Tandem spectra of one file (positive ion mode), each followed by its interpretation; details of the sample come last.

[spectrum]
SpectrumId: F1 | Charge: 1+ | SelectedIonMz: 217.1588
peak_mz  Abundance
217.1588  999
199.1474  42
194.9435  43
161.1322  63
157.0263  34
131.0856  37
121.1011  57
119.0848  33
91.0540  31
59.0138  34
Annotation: The ion is C15H21O+. Confidence 0.99. RT = 4.6 min.
Fragment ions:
- m/z 217.1588 C15H21O+ precursor
- m/z 199.1474 C15H19+ (loss of H2O)
- m/z 161.1322 C12H17+ (loss of C3H4O)
- m/z 131.0856 C10H11+ (loss of C5H10O)
- m/z 121.1011 C9H13+ (loss of C6H8O)
- m/z 119.0848 C9H11+ (loss of C6H10O)
- m/z 91.0540 C7H7+ (loss of C8H14O)

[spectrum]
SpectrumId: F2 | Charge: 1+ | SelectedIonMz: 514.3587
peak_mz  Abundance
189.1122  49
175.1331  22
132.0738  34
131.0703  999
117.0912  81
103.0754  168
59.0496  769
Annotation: C24H52NO10+; most likely C24H48O10 as [M+NH4]+. No structure assigned. Confidence 0.98. RT = 4.6 min.
Fragment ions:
- m/z 189.1122 C9H17O4+
- m/z 131.0703 C6H11O3+
- m/z 117.0912 C6H13O2+
- m/z 103.0754 C5H11O2+
- m/z 59.0496 C3H7O+
Possible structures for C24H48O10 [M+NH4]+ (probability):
- 16% CC(O)COC(C)COC(C)COC(C)COC(C)COC(C)COC(C)COC(C)C(=O)O (in silico)
- 8% CC(O)COC(C)COC(C)COC(C)C(=O)OC(C)COC(C)COC(C)COC(C)CO
- 4% CC(O)COC(C)COC(C)COC(C)COC(C)COC(C)COC(C)COCCC(=O)O
- 72% not listed

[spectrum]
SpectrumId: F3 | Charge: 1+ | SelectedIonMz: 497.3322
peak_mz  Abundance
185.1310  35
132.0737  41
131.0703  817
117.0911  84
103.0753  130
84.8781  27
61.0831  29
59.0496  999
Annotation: The ion is C24H49O10+. Confidence 0.97. RT = 4.6 min.
Fragment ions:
- m/z 131.0703 C6H11O3+
- m/z 117.0911 C6H13O2+
- m/z 103.0753 C5H11O2+
- m/z 59.0496 C3H7O+

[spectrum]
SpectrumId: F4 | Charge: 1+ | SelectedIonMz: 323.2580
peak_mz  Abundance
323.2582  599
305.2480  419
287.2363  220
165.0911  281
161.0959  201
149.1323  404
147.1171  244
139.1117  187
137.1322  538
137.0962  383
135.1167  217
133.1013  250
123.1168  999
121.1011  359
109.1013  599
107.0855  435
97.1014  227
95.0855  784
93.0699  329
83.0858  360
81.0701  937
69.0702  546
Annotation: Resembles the [M+H]+ spectrum of FA 20:3 (m/z 307.2632); the precursor differs by +O. So [M+H]+ of C20H34O3. Suggests an extra oxygen (hydroxylated or oxidized form). The link is tentative. RT = 4.8 min.
Fragment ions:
- m/z 323.2582 C20H35O3+ precursor
- m/z 305.2480 C20H33O2+ (loss of H2O)
- m/z 287.2363 C20H31O+ (loss of 2 H2O)
- m/z 165.0911 C10H13O2+ (loss of C10H22O)
- m/z 161.0959 C11H13O+ (loss of C9H22O2)
- m/z 149.1323 C11H17+ (loss of C9H18O3)
- m/z 147.1171 C11H15+ (loss of C9H20O3)
- m/z 139.1117 C9H15O+ (loss of C11H20O2)
- m/z 137.1322 C10H17+ (loss of C10H18O3)
- m/z 137.0962 C9H13O+ (loss of C11H22O2)
- m/z 135.1167 C10H15+ (loss of C10H20O3)
- m/z 133.1013 C10H13+ (loss of C10H22O3)
- m/z 123.1168 C9H15+
- m/z 121.1011 C9H13+
- m/z 109.1013 C8H13+
- m/z 107.0855 C8H11+
- m/z 97.1014 C7H13+
- m/z 95.0855 C7H11+
- m/z 93.0699 C7H9+
- m/z 83.0858 C6H11+
- m/z 81.0701 C6H9+
- m/z 69.0702 C5H9+

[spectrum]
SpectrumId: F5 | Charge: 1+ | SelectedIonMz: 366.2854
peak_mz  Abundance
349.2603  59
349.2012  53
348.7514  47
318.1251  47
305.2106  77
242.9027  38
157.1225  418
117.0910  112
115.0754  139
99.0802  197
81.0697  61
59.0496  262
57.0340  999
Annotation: C18H40NO6+; most likely C18H36O6 as [M+NH4]+. No structure assigned. Confidence 0.98. RT = 4.8 min.
Fragment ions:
- m/z 157.1225 C9H17O2+
- m/z 117.0910 C6H13O2+
- m/z 115.0754 C6H11O2+
- m/z 99.0802 C6H11O+
- m/z 81.0697 C6H9+
- m/z 59.0496 C3H7O+
- m/z 57.0340 C3H5O+
Possible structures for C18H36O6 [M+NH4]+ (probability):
- 38% C=CCOCC(C)OCC(C)OCC(C)OCC(C)OCC(C)O
- 17% C=CCOC(C)COC(C)COC(C)COC(C)COC(C)CO
- 16% CC1COC(C)COC(C)COC(C)COC(C)COC(C)CO1
- 29% not listed

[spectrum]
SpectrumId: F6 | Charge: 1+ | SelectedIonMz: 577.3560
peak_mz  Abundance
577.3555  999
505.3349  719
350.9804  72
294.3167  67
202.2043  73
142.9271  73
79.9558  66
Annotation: C27H54NaO11+; most likely C27H54O11 as [M+Na]+. No structure assigned. This ion alone may not settle the call. Confidence 0.92. RT = 4.9 min.
Fragment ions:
- m/z 577.3555 C27H54NaO11+ precursor
- m/z 505.3349 C24H50NaO9+ (loss of C3H4O2)

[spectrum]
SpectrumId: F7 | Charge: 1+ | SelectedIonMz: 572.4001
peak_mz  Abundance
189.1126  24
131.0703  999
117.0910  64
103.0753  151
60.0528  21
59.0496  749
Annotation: C27H58NO11+; most likely C27H54O11 as [M+NH4]+. No structure assigned. Confidence 0.99. RT = 4.9 min.
Fragment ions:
- m/z 131.0703 C6H11O3+
- m/z 117.0910 C6H13O2+
- m/z 103.0753 C5H11O2+
- m/z 59.0496 C3H7O+
Possible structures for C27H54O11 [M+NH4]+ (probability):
- 10% CC(O)COC(C)COC(C)COC(C)COC(C)COC(C)COC(C)COC(C)COC(C)C(=O)O (in silico)
- 8% CC(O)COC(C)COC(C)COC(C)C(=O)OC(C)COC(C)COC(C)COC(C)COC(C)CO
- 7% CC(O)COC(C)COC(C)COC(C)COC(C)COC(C)COC(C)COC(C)COCCC(=O)O
- 75% not listed

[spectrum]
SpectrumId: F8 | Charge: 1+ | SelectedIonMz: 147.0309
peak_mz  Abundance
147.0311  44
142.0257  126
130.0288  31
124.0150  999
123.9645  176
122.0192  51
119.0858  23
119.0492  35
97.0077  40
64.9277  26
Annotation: Unknown. RT = 5.2 min

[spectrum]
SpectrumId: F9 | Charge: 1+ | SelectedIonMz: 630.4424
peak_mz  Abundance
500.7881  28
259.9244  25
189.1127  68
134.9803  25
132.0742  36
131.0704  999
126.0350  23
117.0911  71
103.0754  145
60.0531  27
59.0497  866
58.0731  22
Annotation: C30H64NO12+; most likely C30H60O12 as [M+NH4]+. No structure assigned. Confidence 0.95. RT = 5.2 min.
Fragment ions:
- m/z 189.1127 C9H17O4+
- m/z 131.0704 C6H11O3+
- m/z 117.0911 C6H13O2+
- m/z 103.0754 C5H11O2+
- m/z 59.0497 C3H7O+
Possible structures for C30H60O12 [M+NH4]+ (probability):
- 11% CC(O)COC(C)COC(C)COC(C)COC(C)COC(C)COC(C)COC(C)COC(C)COC(C)C(=O)O (in silico)
- 4% CC(O)COC(C)COC(C)COC(C)COC(C)COC(C)COC(C)COC(C)COC(C)COCCC(=O)O
- 85% not listed

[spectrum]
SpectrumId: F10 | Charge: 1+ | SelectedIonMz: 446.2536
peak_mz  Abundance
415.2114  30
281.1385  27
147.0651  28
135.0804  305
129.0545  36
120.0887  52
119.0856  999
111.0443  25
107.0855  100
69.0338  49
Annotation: C25H36NO6+; most likely C25H32O6 as [M+NH4]+. No structure assigned. Confidence 0.90. RT = 5.5 min.
Fragment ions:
- m/z 135.0804 C9H11O+
- m/z 119.0856 C9H11+
- m/z 107.0855 C8H11+
- m/z 69.0338 C4H5O+
Possible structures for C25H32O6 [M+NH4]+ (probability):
- 13% Cc1ccc(C2OC(C(O)CO)C3OC(c4ccc(C)c(C)c4)OC(C)C3O2)cc1C
- 9% Cc1ccc(C2OC3COC(c4ccc(C(C)C)cc4)OC3C(C(O)CO)O2)cc1C
- 5% Cc1ccc(C2OCC3OC(c4ccc(C(C)C)cc4)OC(C(O)CO)C3O2)cc1C
- 73% not listed

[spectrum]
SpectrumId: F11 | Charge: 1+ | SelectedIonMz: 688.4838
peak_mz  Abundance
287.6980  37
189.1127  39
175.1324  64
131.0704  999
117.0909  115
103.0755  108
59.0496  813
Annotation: C33H70NO13+; most likely C33H66O13 as [M+NH4]+. No structure assigned. Class: Organooxygen compounds. Confidence 0.96. RT = 5.5 min.
Fragment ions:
- m/z 175.1324 C9H19O3+
- m/z 131.0704 C6H11O3+
- m/z 117.0909 C6H13O2+
- m/z 103.0755 C5H11O2+
- m/z 59.0496 C3H7O+
Possible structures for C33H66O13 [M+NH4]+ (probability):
- 10% CC(O)COC(C)COC(C)COC(C)COC(C)COC(C)COC(C)COC(C)COC(C)COC(C)COC(C)C(=O)O (in silico)
- 8% CC(O)COC(C)COC(C)COC(C)COC(C)COC(C)COC(C)COC(C)COC(C)COC(C)COCCC(=O)O
- 82% not listed

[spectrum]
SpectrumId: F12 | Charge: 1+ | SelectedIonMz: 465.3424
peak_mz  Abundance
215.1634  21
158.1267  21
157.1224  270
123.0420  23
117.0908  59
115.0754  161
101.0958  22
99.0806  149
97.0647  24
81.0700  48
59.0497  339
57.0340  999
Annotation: The ion is C24H49O8+. Class: Organooxygen compounds. Confidence 0.99. RT = 5.6 min.
Fragment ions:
- m/z 157.1224 C9H17O2+
- m/z 117.0908 C6H13O2+
- m/z 115.0754 C6H11O2+
- m/z 99.0806 C6H11O+
- m/z 81.0700 C6H9+
- m/z 59.0497 C3H7O+
- m/z 57.0340 C3H5O+

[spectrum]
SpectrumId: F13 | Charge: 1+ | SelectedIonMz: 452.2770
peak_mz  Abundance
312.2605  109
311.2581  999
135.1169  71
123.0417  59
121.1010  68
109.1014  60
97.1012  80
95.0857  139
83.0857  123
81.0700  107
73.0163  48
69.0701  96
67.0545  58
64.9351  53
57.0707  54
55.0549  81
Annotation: Lipid: LPE 16:1 (C21H42NO7P, [M+H]+). RT = 5.7 min.
Fragment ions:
- m/z 311.2581 C19H35O3+ (loss of C2H8NO4P)
- m/z 135.1169 C10H15+
- m/z 121.1010 C9H13+
- m/z 109.1014 C8H13+
- m/z 97.1012 C7H13+
- m/z 95.0857 C7H11+
- m/z 83.0857 C6H11+
- m/z 81.0700 C6H9+
- m/z 69.0701 C5H9+
- m/z 67.0545 C5H7+
- m/z 57.0707 C4H9+
- m/z 55.0549 C4H7+

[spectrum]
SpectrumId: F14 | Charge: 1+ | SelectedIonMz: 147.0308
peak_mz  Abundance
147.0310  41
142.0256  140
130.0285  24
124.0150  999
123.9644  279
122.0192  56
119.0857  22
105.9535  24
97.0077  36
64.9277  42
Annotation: No annotation. RT = 5.8 min

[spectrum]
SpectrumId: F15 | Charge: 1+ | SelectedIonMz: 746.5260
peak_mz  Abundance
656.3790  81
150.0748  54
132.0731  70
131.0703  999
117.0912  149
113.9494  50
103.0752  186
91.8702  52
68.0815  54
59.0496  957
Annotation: C36H76NO14+; most likely C36H72O14 as [M+NH4]+. No structure assigned. Confidence 0.93. RT = 5.8 min.
Fragment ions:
- m/z 131.0703 C6H11O3+
- m/z 117.0912 C6H13O2+
- m/z 103.0752 C5H11O2+
- m/z 59.0496 C3H7O+
Possible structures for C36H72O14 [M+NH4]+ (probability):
- 16% CC(O)COC(C)COC(C)COC(C)COC(C)COC(C)COC(C)COC(C)COC(C)COC(C)COC(C)COCCC(=O)O
- 84% not listed

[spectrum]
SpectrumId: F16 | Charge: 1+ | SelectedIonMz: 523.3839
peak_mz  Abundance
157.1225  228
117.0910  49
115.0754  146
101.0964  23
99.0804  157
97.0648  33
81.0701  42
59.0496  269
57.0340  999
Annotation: The ion is C27H55O9+. Confidence 0.94. RT = 6.0 min.
Fragment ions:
- m/z 157.1225 C9H17O2+
- m/z 117.0910 C6H13O2+
- m/z 115.0754 C6H11O2+
- m/z 99.0804 C6H11O+
- m/z 81.0701 C6H9+
- m/z 59.0496 C3H7O+
- m/z 57.0340 C3H5O+

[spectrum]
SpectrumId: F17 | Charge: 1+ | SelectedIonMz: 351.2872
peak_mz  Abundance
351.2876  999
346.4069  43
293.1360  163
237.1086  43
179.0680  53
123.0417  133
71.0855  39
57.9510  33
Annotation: Unassigned. RT = 6.1 min

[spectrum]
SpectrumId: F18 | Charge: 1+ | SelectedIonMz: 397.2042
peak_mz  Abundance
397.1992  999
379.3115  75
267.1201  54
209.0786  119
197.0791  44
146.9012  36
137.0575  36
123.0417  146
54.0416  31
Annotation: Unknown. RT = 6.2 min

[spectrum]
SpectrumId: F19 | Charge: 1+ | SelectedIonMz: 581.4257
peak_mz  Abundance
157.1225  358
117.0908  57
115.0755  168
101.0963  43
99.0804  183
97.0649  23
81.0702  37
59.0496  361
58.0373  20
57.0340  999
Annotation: The ion is C30H61O10+. Confidence 0.96. RT = 6.3 min.
Fragment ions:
- m/z 157.1225 C9H17O2+
- m/z 117.0908 C6H13O2+
- m/z 115.0755 C6H11O2+
- m/z 101.0963 C6H13O+
- m/z 99.0804 C6H11O+
- m/z 59.0496 C3H7O+
- m/z 57.0340 C3H5O+

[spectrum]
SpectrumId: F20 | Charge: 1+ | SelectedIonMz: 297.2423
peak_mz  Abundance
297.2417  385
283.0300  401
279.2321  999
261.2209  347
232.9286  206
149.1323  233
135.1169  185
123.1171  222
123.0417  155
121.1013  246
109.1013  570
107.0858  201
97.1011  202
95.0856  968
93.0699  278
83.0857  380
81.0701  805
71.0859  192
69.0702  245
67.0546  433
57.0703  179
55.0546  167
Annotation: The ion is C18H33O3+. Confidence 1.00. RT = 6.7 min.
Fragment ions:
- m/z 297.2417 C18H33O3+ precursor
- m/z 279.2321 C18H31O2+ (loss of H2O)
- m/z 261.2209 C18H29O+ (loss of 2 H2O)
- m/z 149.1323 C11H17+ (loss of C7H16O3)
- m/z 135.1169 C10H15+ (loss of C8H18O3)
- m/z 123.1171 C9H15+ (loss of C9H18O3)
- m/z 121.1013 C9H13+ (loss of C9H20O3)
- m/z 109.1013 C8H13+ (loss of C10H20O3)
- m/z 107.0858 C8H11+ (loss of C10H22O3)
- m/z 97.1011 C7H13+
- m/z 95.0856 C7H11+
- m/z 93.0699 C7H9+
- m/z 83.0857 C6H11+
- m/z 81.0701 C6H9+
- m/z 71.0859 C5H11+
- m/z 69.0702 C5H9+
- m/z 67.0546 C5H7+
- m/z 57.0703 C4H9+
- m/z 55.0546 C4H7+

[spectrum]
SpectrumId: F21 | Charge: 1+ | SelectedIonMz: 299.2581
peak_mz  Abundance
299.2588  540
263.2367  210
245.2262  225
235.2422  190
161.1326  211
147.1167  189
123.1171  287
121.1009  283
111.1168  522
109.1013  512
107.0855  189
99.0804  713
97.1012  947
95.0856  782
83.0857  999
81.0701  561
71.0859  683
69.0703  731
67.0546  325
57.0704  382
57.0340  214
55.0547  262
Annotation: The ion is C18H35O3+. Confidence 1.00. RT = 7.0 min.
Fragment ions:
- m/z 299.2588 C18H35O3+ precursor
- m/z 263.2367 C18H31O+ (loss of 2 H2O)
- m/z 245.2262 C18H29+ (loss of 3 H2O)
- m/z 235.2422 C17H31+ (loss of CH2O2 + H2O)
- m/z 161.1326 C12H17+ (loss of C6H18O3)
- m/z 147.1167 C11H15+ (loss of C7H20O3)
- m/z 123.1171 C9H15+ (loss of C9H20O3)
- m/z 121.1009 C9H13+ (loss of C9H22O3)
- m/z 111.1168 C8H15+ (loss of C10H20O3)
- m/z 109.1013 C8H13+ (loss of C10H22O3)
- m/z 107.0855 C8H11+ (loss of C10H24O3)
- m/z 99.0804 C6H11O+
- m/z 97.1012 C7H13+
- m/z 95.0856 C7H11+
- m/z 83.0857 C6H11+
- m/z 81.0701 C6H9+
- m/z 71.0859 C5H11+
- m/z 69.0703 C5H9+
- m/z 67.0546 C5H7+
- m/z 57.0704 C4H9+
- m/z 57.0340 C3H5O+
- m/z 55.0547 C4H7+

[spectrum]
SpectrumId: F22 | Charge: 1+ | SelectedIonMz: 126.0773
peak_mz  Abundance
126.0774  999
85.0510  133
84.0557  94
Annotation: The ion is C4H8N5+. Confidence 1.00. RT = 11.5 min.
Fragment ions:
- m/z 126.0774 C4H8N5+ precursor
- m/z 84.0557 C3H6N3+ (loss of CH2N2)

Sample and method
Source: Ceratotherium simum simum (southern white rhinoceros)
Mass spectrometer: Q Exactive
Sample metadata: sex: female; health: healthy; setting: zoo; latitude and longitude as deposited: 32.88 N, 117.23 W; extract: methanol-water (1:1); method: C18 reverse phase, positive ESI, Q Exactive; material: feces
Project: SD Zoo - Rhino fecal samples 2019
